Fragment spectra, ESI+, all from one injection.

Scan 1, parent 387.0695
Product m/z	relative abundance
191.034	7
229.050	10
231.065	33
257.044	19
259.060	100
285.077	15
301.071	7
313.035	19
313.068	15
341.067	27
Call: Tentative: Stictic acid (C19H14O9, [M+H]+), COc1cc(C)c2c(c1C=O)Oc1c(c(C)c(O)c3c1C(O)OC3=O)OC2=O, or a close isomer. Belongs to Organic oxygen compounds > Organooxygen compounds. tR 10.2 min.
Peak assignments: 341.067 C18H13O7+ (CH2O2 lost); 313.035 C16H9O7+ (C3H6O2 lost); 285.077 C16H13O5+ (C3H2O4 lost); 259.060 C14H11O5+ (C5H4O4 lost); 257.044 C14H9O5+ (C5H6O4 lost); 231.065 C13H11O4+ (C6H4O5 lost); 229.050 C13H9O4+ (C6H6O5 lost); 191.034 C10H7O4+ (C9H8O5 lost)

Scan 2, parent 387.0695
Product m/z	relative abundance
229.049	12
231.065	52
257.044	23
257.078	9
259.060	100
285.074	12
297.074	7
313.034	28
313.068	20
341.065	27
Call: [M+H]+ of C19H14O9. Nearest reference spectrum Stictic acid, C1(=O)OC(O)c2c3c(c(C)c(O)c21)OC(=O)c1c(C)cc(OC)c(C=O)c1O3; the fit is partial, so an isomer is as likely. tR 10.2 min.
Peak assignments: 341.065 C18H13O7+ (CH2O2 lost); 313.034 C16H9O7+ (C3H6O2 lost); 259.060 C14H11O5+ (C5H4O4 lost); 257.044 C14H9O5+ (C5H6O4 lost); 231.065 C13H11O4+ (C6H4O5 lost); 229.049 C13H9O4+ (C6H6O5 lost)

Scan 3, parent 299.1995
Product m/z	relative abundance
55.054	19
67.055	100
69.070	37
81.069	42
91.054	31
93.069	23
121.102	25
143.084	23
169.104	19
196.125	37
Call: Composition C20H27O2+; not identified further. Estimated probability 0.98. tR 10.2 min.
Peak assignments: 196.125 C15H16+•; 121.102 C9H13+ (C11H14O2 lost); 93.069 C7H9+; 91.054 C7H7+; 81.069 C6H9+; 69.070 C5H9+; 67.055 C5H7+; 55.054 C4H7+

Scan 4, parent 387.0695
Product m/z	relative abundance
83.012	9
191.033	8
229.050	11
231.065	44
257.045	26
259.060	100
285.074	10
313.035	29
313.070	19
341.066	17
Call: Formula C19H14O9, ion [M+H]+. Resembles Stictic acid (COc1cc(C)c2c(c1C=O)Oc1c(c(C)c(O)c3c1C(O)OC3=O)OC2=O) but not peak for peak; possibly an isomer. tR 10.2 min.
Peak assignments: 341.066 C18H13O7+ (CH2O2 lost); 313.070 C17H13O6+ (C2H2O3 lost); 313.035 C16H9O7+ (C3H6O2 lost); 259.060 C14H11O5+ (C5H4O4 lost); 257.045 C14H9O5+ (C5H6O4 lost); 231.065 C13H11O4+ (C6H4O5 lost); 229.050 C13H9O4+ (C6H6O5 lost); 191.033 C10H7O4+ (C9H8O5 lost)

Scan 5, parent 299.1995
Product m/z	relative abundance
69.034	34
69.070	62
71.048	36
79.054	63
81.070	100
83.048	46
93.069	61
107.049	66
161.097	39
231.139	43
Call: Composition C20H27O2+; not identified further. Estimated probability 0.96. tR 10.2 min.
Peak assignments: 231.139 C15H19O2+ (C5H8 lost); 161.097 C11H13O+ (C9H14O lost); 107.049 C7H7O+ (C13H20O lost); 93.069 C7H9+; 83.048 C5H7O+; 81.070 C6H9+; 79.054 C6H7+; 71.048 C4H7O+; 69.070 C5H9+; 69.034 C4H5O+

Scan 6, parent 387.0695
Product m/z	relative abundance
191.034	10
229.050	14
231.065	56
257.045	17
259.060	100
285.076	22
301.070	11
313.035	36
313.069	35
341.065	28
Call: Tentative: Stictic acid (C19H14O9, [M+H]+), COc1cc(C)c2c(c1C=O)Oc1c(c(C)c(O)c3c1C(O)OC3=O)OC2=O, or a close isomer. tR 10.2 min.
Peak assignments: 341.065 C18H13O7+ (CH2O2 lost); 313.035 C16H9O7+ (C3H6O2 lost); 285.076 C16H13O5+ (C3H2O4 lost); 259.060 C14H11O5+ (C5H4O4 lost); 257.045 C14H9O5+ (C5H6O4 lost); 231.065 C13H11O4+ (C6H4O5 lost); 229.050 C13H9O4+ (C6H6O5 lost); 191.034 C10H7O4+ (C9H8O5 lost)

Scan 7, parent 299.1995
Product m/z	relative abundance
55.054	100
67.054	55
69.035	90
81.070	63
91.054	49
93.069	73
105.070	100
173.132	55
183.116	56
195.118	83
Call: Composition C20H27O2+; not identified further. Estimated probability 0.98. tR 10.2 min.
Peak assignments: 195.118 C15H15+ (C5H12O2 lost); 173.132 C13H17+ (C7H10O2 lost); 105.070 C8H9+ (C12H18O2 lost); 91.054 C7H7+; 81.070 C6H9+; 67.054 C5H7+; 55.054 C4H7+

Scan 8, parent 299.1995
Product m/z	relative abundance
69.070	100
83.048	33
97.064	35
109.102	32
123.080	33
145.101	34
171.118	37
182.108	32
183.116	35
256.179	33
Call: Composition C20H27O2+; not identified further. Estimated probability 0.93. tR 10.2 min.
Peak assignments: 182.108 C14H14+•; 145.101 C11H13+ (C9H14O2 lost); 123.080 C8H11O+ (C12H16O lost); 97.064 C6H9O+; 83.048 C5H7O+; 69.070 C5H9+

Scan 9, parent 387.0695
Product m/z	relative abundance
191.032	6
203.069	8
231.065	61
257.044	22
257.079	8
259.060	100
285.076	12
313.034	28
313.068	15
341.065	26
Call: Tentative: Stictic acid (C19H14O9, [M+H]+), COc1cc(C)c2c(c1C=O)Oc1c(c(C)c(O)c3c1C(O)OC3=O)OC2=O, or a close isomer. tR 10.3 min.
Peak assignments: 341.065 C18H13O7+ (CH2O2 lost); 313.034 C16H9O7+ (C3H6O2 lost); 285.076 C16H13O5+ (C3H2O4 lost); 259.060 C14H11O5+ (C5H4O4 lost); 257.044 C14H9O5+ (C5H6O4 lost); 231.065 C13H11O4+ (C6H4O5 lost)

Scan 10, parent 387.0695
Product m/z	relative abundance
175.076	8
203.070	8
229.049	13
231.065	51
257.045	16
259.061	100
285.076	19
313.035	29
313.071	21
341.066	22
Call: Formula C19H14O9, ion [M+H]+. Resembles Stictic acid (COc1cc(C)c2c(c1C=O)Oc1c(c(C)c(O)c3c1C(O)OC3=O)OC2=O) but not peak for peak; possibly an isomer. tR 10.3 min.
Peak assignments: 341.066 C18H13O7+ (CH2O2 lost); 313.071 C17H13O6+ (C2H2O3 lost); 313.035 C16H9O7+ (C3H6O2 lost); 285.076 C16H13O5+ (C3H2O4 lost); 259.061 C14H11O5+ (C5H4O4 lost); 257.045 C14H9O5+ (C5H6O4 lost); 231.065 C13H11O4+ (C6H4O5 lost); 229.049 C13H9O4+ (C6H6O5 lost); 203.070 C12H11O3+ (C7H4O6 lost); 175.076 C11H11O2+

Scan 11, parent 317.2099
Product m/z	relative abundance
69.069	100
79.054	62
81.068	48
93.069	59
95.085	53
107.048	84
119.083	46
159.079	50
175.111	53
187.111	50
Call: Composition C20H29O3+; not identified further. Estimated probability 0.99. tR 10.4 min.
Chance of each structure for C20H28O3 [M+H]+: 0.09 5,6-epoxyretinoate, CC(C=CC12OC1(C)CCCC2(C)C)=CC=CC(C)=CC(=O)O; 0.04 hydroxyretinoate, CC(C=CC1=C(C)C(O)CCC1(C)C)=CC=CC(C)=CC(=O)O; 0.04 18-hydroxyretinoate, CC(C=CC1=C(CO)CCCC1(C)C)=CC=CC(C)=CC(=O)O; 0.83 something else
Peak assignments: 187.111 C13H15O+ (C7H14O2 lost); 175.111 C12H15O+ (C8H14O2 lost); 107.048 C7H7O+; 95.085 C7H11+; 79.054 C6H7+; 69.069 C5H9+

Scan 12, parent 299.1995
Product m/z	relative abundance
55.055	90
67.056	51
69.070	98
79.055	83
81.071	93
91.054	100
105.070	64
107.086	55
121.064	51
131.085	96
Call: Composition C20H27O2+; not identified further. Estimated probability 1.00. tR 10.4 min.
Peak assignments: 131.085 C10H11+ (C10H16O2 lost); 107.086 C8H11+ (C12H16O2 lost); 105.070 C8H9+ (C12H18O2 lost); 91.054 C7H7+; 79.055 C6H7+; 69.070 C5H9+; 55.055 C4H7+

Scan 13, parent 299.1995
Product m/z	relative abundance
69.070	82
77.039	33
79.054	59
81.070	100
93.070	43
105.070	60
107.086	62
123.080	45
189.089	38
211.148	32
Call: Composition C20H27O2+; not identified further. Estimated probability 1.00. tR 10.4 min.
Peak assignments: 211.148 C16H19+ (C4H8O2 lost); 123.080 C8H11O+ (C12H16O lost); 107.086 C8H11+ (C12H16O2 lost); 105.070 C8H9+ (C12H18O2 lost); 93.070 C7H9+; 81.070 C6H9+; 79.054 C6H7+; 77.039 C6H5+; 69.070 C5H9+

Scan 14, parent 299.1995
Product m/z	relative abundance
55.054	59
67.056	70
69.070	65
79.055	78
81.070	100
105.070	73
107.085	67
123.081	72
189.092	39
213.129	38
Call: Composition C20H27O2+; not identified further. Estimated probability 1.00. tR 10.4 min.
Peak assignments: 189.092 C12H13O2+ (C8H14 lost); 123.081 C8H11O+ (C12H16O lost); 107.085 C8H11+ (C12H16O2 lost); 105.070 C8H9+ (C12H18O2 lost); 81.070 C6H9+; 79.055 C6H7+; 69.070 C5H9+; 55.054 C4H7+

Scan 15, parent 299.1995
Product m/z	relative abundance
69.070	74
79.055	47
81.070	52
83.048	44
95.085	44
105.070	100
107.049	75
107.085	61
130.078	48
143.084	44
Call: Composition C20H27O2+; not identified further. Estimated probability 1.00. tR 10.4 min.
Chance of each structure for C20H26O2 [M+H]+: 0.16 Norethindrone, C#CC1(O)CCC2C3CCC4=CC(=O)CCC4C3CCC21C; 0.08 CC=C(C)C=CC=C(C)C=CC1=C(C)C(=O)C(O)=CC1(C)C; 0.08 CC(C#CC1=C(C)CCCC1(C)C)=CC=CC(C)=CC(=O)O; 0.03 4-oxoretinal, CC(C=CC=C(C)C=CC1=C(C)C(=O)CCC1(C)C)=CC=O; 0.65 something else
Peak assignments: 130.078 C10H10+•; 107.085 C8H11+ (C12H16O2 lost); 107.049 C7H7O+ (C13H20O lost); 105.070 C8H9+ (C12H18O2 lost); 95.085 C7H11+; 81.070 C6H9+; 79.055 C6H7+; 69.070 C5H9+

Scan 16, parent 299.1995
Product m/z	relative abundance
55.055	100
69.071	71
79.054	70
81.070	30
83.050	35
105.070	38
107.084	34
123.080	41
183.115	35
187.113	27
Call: Composition C20H27O2+; not identified further. Estimated probability 0.99. tR 10.4 min.
Peak assignments: 187.113 C13H15O+ (C7H12O lost); 123.080 C8H11O+ (C12H16O lost); 105.070 C8H9+ (C12H18O2 lost); 81.070 C6H9+; 79.054 C6H7+; 69.071 C5H9+; 55.055 C4H7+

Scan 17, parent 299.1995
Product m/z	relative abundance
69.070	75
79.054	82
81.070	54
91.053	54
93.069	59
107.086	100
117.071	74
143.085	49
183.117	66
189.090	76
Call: Composition C20H27O2+; not identified further. Estimated probability 0.99. tR 10.5 min.
Chance of each structure for C20H26O2 [M+H]+: 0.09 Norethynodrel, C#CC1(O)CCC2C3CCC4=C(CCC(=O)C4)C3CCC21C; 0.05 Norethindrone, C#CC1(O)CCC2C3CCC4=CC(=O)CCC4C3CCC21C; 0.86 something else
Peak assignments: 183.117 C14H15+ (C6H12O2 lost); 143.085 C11H11+ (C9H16O2 lost); 117.071 C9H9+ (C11H18O2 lost); 107.086 C8H11+ (C12H16O2 lost); 93.069 C7H9+; 81.070 C6H9+; 79.054 C6H7+; 69.070 C5H9+

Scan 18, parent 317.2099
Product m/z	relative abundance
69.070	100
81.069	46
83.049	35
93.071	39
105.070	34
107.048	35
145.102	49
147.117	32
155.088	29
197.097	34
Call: Composition C20H29O3+; not identified further. Estimated probability 1.00. tR 10.5 min.
Peak assignments: 147.117 C11H15+ (C9H14O3 lost); 145.102 C11H13+ (C9H16O3 lost); 105.070 C8H9+; 93.071 C7H9+; 83.049 C5H7O+; 81.069 C6H9+; 69.070 C5H9+

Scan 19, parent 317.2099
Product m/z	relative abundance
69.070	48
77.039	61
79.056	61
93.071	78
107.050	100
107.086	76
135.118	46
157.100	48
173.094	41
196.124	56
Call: Composition C20H29O3+; not identified further. Estimated probability 0.99. tR 10.5 min.
Peak assignments: 107.086 C8H11+; 107.050 C7H7O+; 93.071 C7H9+; 77.039 C6H5+; 69.070 C5H9+

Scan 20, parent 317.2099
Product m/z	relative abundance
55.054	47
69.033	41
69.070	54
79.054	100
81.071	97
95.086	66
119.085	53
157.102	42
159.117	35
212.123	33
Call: Likely formula C20H28O3 ([M+H]+, ion C20H29O3+). Estimated probability 0.92. tR 10.5 min.
Peak assignments: 159.117 C12H15+ (C8H14O3 lost); 157.102 C12H13+ (C8H16O3 lost); 119.085 C9H11+ (C11H18O3 lost); 95.086 C7H11+; 81.071 C6H9+; 79.054 C6H7+; 69.070 C5H9+; 69.033 C4H5O+; 55.054 C4H7+

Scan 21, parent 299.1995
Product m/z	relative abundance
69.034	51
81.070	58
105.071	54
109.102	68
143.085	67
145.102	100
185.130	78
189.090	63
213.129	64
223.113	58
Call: Composition C20H27O2+; not identified further. Estimated probability 0.96. tR 10.5 min.
Peak assignments: 189.090 C12H13O2+ (C8H14 lost); 145.102 C11H13+ (C9H14O2 lost); 143.085 C11H11+ (C9H16O2 lost); 109.102 C8H13+ (C12H14O2 lost); 81.070 C6H9+; 69.034 C4H5O+

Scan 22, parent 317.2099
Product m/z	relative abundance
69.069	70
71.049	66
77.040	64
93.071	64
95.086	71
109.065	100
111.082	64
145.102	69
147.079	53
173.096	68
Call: Composition C20H29O3+; not identified further. Estimated probability 1.00. tR 10.6 min.
Peak assignments: 173.096 C12H13O+ (C8H16O2 lost); 145.102 C11H13+ (C9H16O3 lost); 109.065 C7H9O+; 95.086 C7H11+; 93.071 C7H9+; 77.040 C6H5+; 71.049 C4H7O+; 69.069 C5H9+

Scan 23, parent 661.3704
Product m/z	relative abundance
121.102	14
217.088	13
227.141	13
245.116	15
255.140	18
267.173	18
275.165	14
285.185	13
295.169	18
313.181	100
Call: Composition C40H53O8+; not identified further. Estimated probability 0.94. tR 10.6 min.
Peak assignments: 313.181 C20H25O3+; 295.169 C20H23O2+; 285.185 C19H25O2+; 275.165 C17H23O3+; 245.116 C15H17O3+; 121.102 C9H13+

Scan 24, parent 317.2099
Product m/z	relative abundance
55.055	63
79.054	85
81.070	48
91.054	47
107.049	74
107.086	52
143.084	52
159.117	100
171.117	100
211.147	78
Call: Likely formula C20H28O3 ([M+H]+, ion C20H29O3+). Estimated probability 0.91. tR 10.6 min.
Peak assignments: 171.117 C13H15+ (C7H14O3 lost); 159.117 C12H15+ (C8H14O3 lost); 107.086 C8H11+; 107.049 C7H7O+; 91.054 C7H7+; 81.070 C6H9+; 79.054 C6H7+; 55.055 C4H7+

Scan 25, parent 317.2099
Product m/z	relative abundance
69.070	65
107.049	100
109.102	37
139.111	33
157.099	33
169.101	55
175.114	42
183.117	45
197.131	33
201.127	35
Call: Likely formula C20H28O3 ([M+H]+, ion C20H29O3+). Estimated probability 0.90. tR 10.6 min.
Chance of each structure for C20H28O3 [M+H]+: 0.16 CC(C)(O)c1ccc2c(c1)CCC1C(C)(C(=O)O)CCCC21C; 0.84 something else
Peak assignments: 201.127 C14H17O+ (C6H12O2 lost); 183.117 C14H15+ (C6H14O3 lost); 169.101 C13H13+ (C7H16O3 lost); 139.111 C9H15O+ (C11H14O2 lost); 109.102 C8H13+; 107.049 C7H7O+; 69.070 C5H9+

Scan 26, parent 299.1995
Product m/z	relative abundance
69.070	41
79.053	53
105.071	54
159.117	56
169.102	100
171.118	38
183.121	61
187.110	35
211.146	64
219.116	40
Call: Composition C20H27O2+; not identified further. Estimated probability 0.96. tR 10.6 min.
Chance of each structure for C20H26O2 [M+H]+: 0.29 C=C1CC2(CC)C(=O)CCC2C2CCC3=CC(=O)CCC3C12; 0.71 something else
Peak assignments: 219.116 C17H15+ (C3H12O2 lost); 169.102 C13H13+ (C7H14O2 lost); 159.117 C12H15+ (C8H12O2 lost); 105.071 C8H9+ (C12H18O2 lost); 69.070 C5H9+

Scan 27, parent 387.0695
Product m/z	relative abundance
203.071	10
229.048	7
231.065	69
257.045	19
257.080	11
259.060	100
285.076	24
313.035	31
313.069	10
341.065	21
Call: C19H14O9, [M+H]+: Stictic acid or an isomer (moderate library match). C1(=O)Oc2c(C)c(O)c3c(c2Oc2c(C=O)c(OC)cc(C)c21)C(O)OC3=O. Belongs to Organic oxygen compounds / Organooxygen compounds. tR 10.6 min.
Peak assignments: 341.065 C18H13O7+ (CH2O2 lost); 313.035 C16H9O7+ (C3H6O2 lost); 285.076 C16H13O5+ (C3H2O4 lost); 259.060 C14H11O5+ (C5H4O4 lost); 257.080 C15H13O4+ (C4H2O5 lost); 257.045 C14H9O5+ (C5H6O4 lost); 231.065 C13H11O4+ (C6H4O5 lost); 203.071 C12H11O3+ (C7H4O6 lost)

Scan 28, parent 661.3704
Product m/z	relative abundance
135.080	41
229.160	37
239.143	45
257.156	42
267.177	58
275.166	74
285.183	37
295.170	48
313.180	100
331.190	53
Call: Composition C40H53O8+; not identified further. Estimated probability 0.94. tR 10.7 min.
Peak assignments: 331.190 C20H27O4+; 313.180 C20H25O3+; 295.170 C20H23O2+; 239.143 C17H19O+; 135.080 C9H11O+

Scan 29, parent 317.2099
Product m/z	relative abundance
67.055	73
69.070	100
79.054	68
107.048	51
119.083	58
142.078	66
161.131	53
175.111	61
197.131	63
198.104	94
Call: Composition C20H29O3+; not identified further. Estimated probability 1.00. tR 10.7 min.
Peak assignments: 198.104 C14H14O+•; 175.111 C12H15O+ (C8H14O2 lost); 142.078 C11H10+•; 79.054 C6H7+; 69.070 C5H9+; 67.055 C5H7+

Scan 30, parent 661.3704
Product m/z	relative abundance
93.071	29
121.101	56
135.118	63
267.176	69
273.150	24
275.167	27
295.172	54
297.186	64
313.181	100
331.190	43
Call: Composition C40H53O8+; not identified further. Estimated probability 0.91. tR 10.7 min.
Peak assignments: 331.190 C20H27O4+; 313.181 C20H25O3+; 297.186 C20H25O2+; 273.150 C17H21O3+; 121.101 C9H13+; 93.071 C7H9+

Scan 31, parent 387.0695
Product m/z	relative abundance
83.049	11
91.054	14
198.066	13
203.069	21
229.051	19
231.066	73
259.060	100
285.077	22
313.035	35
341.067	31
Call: Formula C19H14O9, ion [M+H]+. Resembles Stictic acid (C1(O)OC(=O)c2c(O)c(C)c3c(c21)Oc1c(C=O)c(OC)cc(C)c1C(=O)O3) but not peak for peak; possibly an isomer. tR 10.8 min.
Peak assignments: 341.067 C18H13O7+ (CH2O2 lost); 313.035 C16H9O7+ (C3H6O2 lost); 285.077 C16H13O5+ (C3H2O4 lost); 259.060 C14H11O5+ (C5H4O4 lost); 231.066 C13H11O4+ (C6H4O5 lost)

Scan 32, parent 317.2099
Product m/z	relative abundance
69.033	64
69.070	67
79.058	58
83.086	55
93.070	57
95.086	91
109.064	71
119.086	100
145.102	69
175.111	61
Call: Composition C20H29O3+; not identified further. Estimated probability 0.99. tR 10.8 min.
Peak assignments: 175.111 C12H15O+ (C8H14O2 lost); 145.102 C11H13+ (C9H16O3 lost); 119.086 C9H11+ (C11H18O3 lost); 109.064 C7H9O+; 95.086 C7H11+; 93.070 C7H9+; 83.086 C6H11+; 69.070 C5H9+; 69.033 C4H5O+

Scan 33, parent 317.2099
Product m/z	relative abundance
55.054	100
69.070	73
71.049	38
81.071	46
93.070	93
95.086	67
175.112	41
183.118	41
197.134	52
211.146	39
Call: Composition C20H29O3+; not identified further. Estimated probability 0.99. tR 10.8 min.
Peak assignments: 175.112 C12H15O+ (C8H14O2 lost); 95.086 C7H11+; 93.070 C7H9+; 81.071 C6H9+; 71.049 C4H7O+; 69.070 C5H9+; 55.054 C4H7+

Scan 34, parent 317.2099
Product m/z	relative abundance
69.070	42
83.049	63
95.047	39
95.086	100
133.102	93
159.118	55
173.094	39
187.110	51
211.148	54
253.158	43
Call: Composition C20H29O3+; not identified further. Estimated probability 1.00. tR 10.8 min.
Chance of each structure for C20H28O3 [M+H]+: 0.09 5,6-epoxyretinoate, CC(C=CC12OC1(C)CCCC2(C)C)=CC=CC(C)=CC(=O)O; 0.07 hydroxyretinoate, CC(C=CC1=C(C)C(O)CCC1(C)C)=CC=CC(C)=CC(=O)O; 0.05 Spongia-13(16),14-dien-19-oic acid, CC1(C(=O)O)CCCC2(C)C1CCC1(C)c3cocc3CCC12; 0.79 something else
Peak assignments: 253.158 C18H21O+ (C2H8O2 lost); 211.148 C16H19+ (C4H10O3 lost); 159.118 C12H15+ (C8H14O3 lost); 133.102 C10H13+ (C10H16O3 lost); 95.086 C7H11+; 83.049 C5H7O+; 69.070 C5H9+

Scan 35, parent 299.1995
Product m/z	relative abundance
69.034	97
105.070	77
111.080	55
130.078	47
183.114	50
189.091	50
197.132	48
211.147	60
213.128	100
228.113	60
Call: Composition C20H27O2+; not identified further. Estimated probability 0.94. tR 10.8 min.
Peak assignments: 213.128 C15H17O+ (C5H10O lost); 197.132 C15H17+ (C5H10O2 lost); 189.091 C12H13O2+ (C8H14 lost); 130.078 C10H10+•; 111.080 C7H11O+ (C13H16O lost); 105.070 C8H9+ (C12H18O2 lost); 69.034 C4H5O+

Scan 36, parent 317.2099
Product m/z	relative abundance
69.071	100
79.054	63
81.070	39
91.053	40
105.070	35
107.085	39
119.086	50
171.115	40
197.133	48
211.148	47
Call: Composition C20H29O3+; not identified further. Estimated probability 1.00. tR 10.9 min.
Peak assignments: 211.148 C16H19+ (C4H10O3 lost); 197.133 C15H17+ (C5H12O3 lost); 119.086 C9H11+ (C11H18O3 lost); 107.085 C8H11+; 105.070 C8H9+; 81.070 C6H9+; 79.054 C6H7+; 69.071 C5H9+

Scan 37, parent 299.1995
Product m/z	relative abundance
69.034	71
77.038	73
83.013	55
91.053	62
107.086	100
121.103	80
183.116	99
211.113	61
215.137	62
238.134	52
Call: Composition C20H27O2+; not identified further. Estimated probability 0.98. tR 10.9 min.
Chance of each structure: 0.09 5,6-epoxyretinoate, CC(C=CC12OC1(C)CCCC2(C)C)=CC=CC(C)=CC(=O)O as [M+H-H2O]+; 0.04 6-Methylenetestosterone, C=C1CC2C(CCC3(C)C(O)CCC23)C2(C)C=CC(=O)C=C12 as [M+H]+; 0.87 something else
Peak assignments: 183.116 C14H15+ (C6H12O2 lost); 107.086 C8H11+ (C12H16O2 lost); 91.053 C7H7+; 83.013 C4H3O2+; 69.034 C4H5O+

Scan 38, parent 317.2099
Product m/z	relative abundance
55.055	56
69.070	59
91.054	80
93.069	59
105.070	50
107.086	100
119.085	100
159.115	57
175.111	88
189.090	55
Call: Composition C20H29O3+; not identified further. Estimated probability 1.00. tR 10.9 min.
Peak assignments: 119.085 C9H11+ (C11H18O3 lost); 107.086 C8H11+; 105.070 C8H9+; 93.069 C7H9+; 91.054 C7H7+; 69.070 C5H9+; 55.055 C4H7+

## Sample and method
Organism: Sandwithia guyanensis
Acquired on: 6520 Quadrupole Time-of-Flight LC/MS
Study design: Untargeted LC-MS/MS profiling of a Sandwithia guyanensis bark extract and its chromatographic fractions. The runs are fractions of one extract, so no group comparison is designed.
Preparation in this study: Bark extract fractionated chromatographically; fractions analysed by LC-MS/MS in positive mode on an Agilent 6520 QTOF.
Sample metadata: fraction: F13; material: bark
Title: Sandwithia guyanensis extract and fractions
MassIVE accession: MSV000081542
